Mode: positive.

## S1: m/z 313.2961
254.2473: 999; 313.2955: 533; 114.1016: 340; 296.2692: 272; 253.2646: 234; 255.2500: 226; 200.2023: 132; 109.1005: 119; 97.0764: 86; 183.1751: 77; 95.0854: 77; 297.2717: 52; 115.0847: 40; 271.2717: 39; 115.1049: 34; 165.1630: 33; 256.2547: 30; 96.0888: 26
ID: C17H37N4O+; most likely C17H36N4O as [M+H]+. No structure assigned. Class: Fatty Acyls. Confidence 0.96. Retention 321 s.
Structure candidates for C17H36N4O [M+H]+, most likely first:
  1-(4-aminobutyl)guanidine dodecanoic acid, CCCCCCCCCCCC(=O)NCCCCN=C(N)N 0.18
  not listed 0.82
Peak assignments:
  m/z 95.0854 C7H11+
  m/z 97.0764 C5H9N2+
  m/z 109.1005 C8H13+
  m/z 114.1016 C5H12N3+
  m/z 183.1751 C12H23O+
  m/z 200.2023 C12H26NO+
  m/z 253.2646 C16H33N2+
  m/z 254.2473 C16H32NO+
  m/z 296.2692 C17H34N3O+
  m/z 313.2955 C17H37N4O+ (precursor)

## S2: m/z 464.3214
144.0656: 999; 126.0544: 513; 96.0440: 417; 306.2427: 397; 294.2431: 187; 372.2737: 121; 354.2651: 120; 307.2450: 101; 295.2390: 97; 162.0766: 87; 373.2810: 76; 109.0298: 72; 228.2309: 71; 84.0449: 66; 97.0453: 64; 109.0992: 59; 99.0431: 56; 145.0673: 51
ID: C23H46NO8+; most likely C23H45NO8 as [M+H]+. No structure assigned. Confidence 0.91. Retention 332 s.
Structure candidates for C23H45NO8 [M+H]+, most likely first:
  CCCCCCCCCCCCCC(=O)NC1C(OCC(O)CO)OC(CO)C(O)C1O (in silico) 0.15
  not listed 0.85
Peak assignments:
  m/z 84.0449 C4H6NO+
  m/z 96.0440 C5H6NO+
  m/z 99.0431 C5H7O2+
  m/z 109.0298 C6H5O2+
  m/z 126.0544 C6H8NO2+
  m/z 144.0656 C6H10NO3+
  m/z 162.0766 C6H12NO4+
  m/z 228.2309 C14H30NO+
  m/z 354.2651 C20H36NO4+
  m/z 372.2737 C20H38NO5+

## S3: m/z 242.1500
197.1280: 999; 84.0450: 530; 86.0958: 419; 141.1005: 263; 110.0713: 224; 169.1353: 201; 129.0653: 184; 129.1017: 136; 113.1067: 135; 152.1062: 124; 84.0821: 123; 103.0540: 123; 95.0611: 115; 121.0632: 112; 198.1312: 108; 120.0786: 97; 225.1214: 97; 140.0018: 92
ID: C11H20N3O3+; most likely C11H19N3O3 as [M+H]+. No structure assigned. Confidence 0.91. Retention 124 s.
Structure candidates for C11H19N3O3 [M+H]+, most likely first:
  CC(C)CC1NC(=O)C(CCC(N)=O)NC1=O 0.51
  3-(5-butan-2-yl-3,6-dioxopiperazin-2-yl)propanamide, CCC(C)C1NC(=O)C(CCC(N)=O)NC1=O (in silico) 0.04
  not listed 0.45
Peak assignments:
  m/z 84.0450 C4H6NO+
  m/z 84.0821 C5H10N+
  m/z 86.0958 C5H12N+
  m/z 95.0611 C5H7N2+
  m/z 103.0540 C8H7+
  m/z 110.0713 C5H8N3+
  m/z 113.1067 C6H13N2+
  m/z 129.0653 C5H9N2O2+
  m/z 129.1017 C6H13N2O+
  m/z 141.1005 C7H13N2O+
  m/z 152.1062 C9H14NO+
  m/z 169.1353 C9H17N2O+
  m/z 197.1280 C10H17N2O2+
  m/z 225.1214 C11H17N2O3+

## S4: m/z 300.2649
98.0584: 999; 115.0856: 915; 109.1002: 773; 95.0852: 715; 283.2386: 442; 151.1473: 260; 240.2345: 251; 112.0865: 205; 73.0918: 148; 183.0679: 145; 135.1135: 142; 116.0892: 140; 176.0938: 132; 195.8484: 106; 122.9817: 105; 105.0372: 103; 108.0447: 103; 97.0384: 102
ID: Formula C16H33N3O2 ([M+H]+), rings plus double bonds: 2. No structure assigned. Retention 324 s.
Peak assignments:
  m/z 95.0852 C7H11+
  m/z 97.0384 C4H5N2O+
  m/z 98.0584 C5H8NO+
  m/z 108.0447 C6H6NO+
  m/z 109.1002 C8H13+
  m/z 112.0865 C5H10N3+
  m/z 115.0856 C5H11N2O+
  m/z 135.1135 C5H15N2O2+
  m/z 151.1473 C11H19+
  m/z 240.2345 C15H30NO+
  m/z 283.2386 C16H31N2O2+

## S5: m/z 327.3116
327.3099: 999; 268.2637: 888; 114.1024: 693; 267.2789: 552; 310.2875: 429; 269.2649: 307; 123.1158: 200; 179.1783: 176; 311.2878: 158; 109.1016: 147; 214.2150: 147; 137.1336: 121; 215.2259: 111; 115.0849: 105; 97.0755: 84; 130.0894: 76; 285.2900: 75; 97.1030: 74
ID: C18H39N4O+; most likely C18H38N4O as [M+H]+. No structure assigned. Confidence 0.94. Retention 337 s.
Structure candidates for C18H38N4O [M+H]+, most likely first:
  N-[4-(diaminomethylideneamino)butyl]tridecanamide, CCCCCCCCCCCCC(=O)NCCCCNC(=N)N (in silico) 0.14
  not listed 0.86
Peak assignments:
  m/z 97.0755 C5H9N2+
  m/z 97.1030 C7H13+
  m/z 109.1016 C8H13+
  m/z 114.1024 C5H12N3+
  m/z 115.0849 C5H11N2O+
  m/z 123.1158 C9H15+
  m/z 137.1336 C10H17+
  m/z 179.1783 C13H23+
  m/z 267.2789 C17H35N2+
  m/z 268.2637 C17H34NO+
  m/z 285.2900 C17H37N2O+
  m/z 310.2875 C18H36N3O+
  m/z 327.3099 C18H39N4O+ (precursor)

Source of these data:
Source given for the study: environmental samples
Acquired on: maXis
Preparation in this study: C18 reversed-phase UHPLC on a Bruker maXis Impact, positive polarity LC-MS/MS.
Material: bacterial isolate
Setting: cave
Dataset: Cave Bacteria Metabolic Profiling
